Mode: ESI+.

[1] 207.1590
VS, >70%: 131.107 [C7H15O2+]. S, 30-70%: 190.086. M, 10-30%: 117.091 [C6H13O2+] / 176.071. W, <10%: 89.060 / 105.070 / 119.086 / 147.081 / 148.076 / 149.096 / 161.096 / 162.091 / 163.123 / 165.091 / 165.103 / 175.087 / 189.103 / 190.122.
Annotation?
C10H23O4+; most likely C10H22O4 as [M+H]+. No structure assigned. Class: Organooxygen compounds. Confidence 0.93. Observed at 4.3 min.
Ranked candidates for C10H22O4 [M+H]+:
  COCC(C)OCC(C)OCC(C)O, p=0.08
  3-[3-(3-methoxypropoxy)propoxy]propan-1-ol, COCCCOCCCOCCCO, p=0.05
  none of these, p=0.87

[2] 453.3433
VS, >70%: 453.344 [C24H45N4O4+ precursor]. S, 30-70%: 435.333 [C24H43N4O3+]. M, 10-30%: 100.112 [C6H14N+] / 209.165 [C12H21N2O+] / 210.149 [C12H20NO2+] / 338.883 / 356.893 / 374.904. W, <10%: 128.071 [C6H10NO2+] / 139.086 [C7H11N2O+] / 182.154 [C11H20NO+] / 226.191 [C12H24N3O+] / 228.160 [C12H22NO3+] / 326.281 [C18H36N3O2+] / 336.229 [C18H30N3O3+] / 416.863 / 417.323 [C24H41N4O2+] / 434.870.
Annotation?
Composition C24H45N4O4+; not identified further. Class: Lactams. Confidence 1.00. Observed at 4.5 min.

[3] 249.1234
VS, >70%: 249.124 [C13H17N2O3+ precursor]. S, 30-70%: 231.113 [C13H15N2O2+]. M, 10-30%: 185.107 [C12H13N2+]. W, <10%: 110.060 / 152.107 / 176.107 / 190.086 / 190.123 / 204.099 / 204.116 / 204.139 / 208.133 / 213.103 [C13H13N2O+] / 217.098 / 231.148 / 232.097 [C13H14NO3+] / 232.113 / 232.134.
Best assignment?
Composition C13H17N2O3+; not identified further. Confidence 0.98. Observed at 4.5 min.

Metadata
Source given for the study: environmental samples
Acquired on: Q Exactive
Preparation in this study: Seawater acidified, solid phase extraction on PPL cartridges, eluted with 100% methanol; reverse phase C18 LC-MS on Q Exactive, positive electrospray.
Extract: solid phase extraction (PPL), methanol
Method: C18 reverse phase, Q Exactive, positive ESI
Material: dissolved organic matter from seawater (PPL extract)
Dataset: Lab ETNP 2017 and 2018
Repository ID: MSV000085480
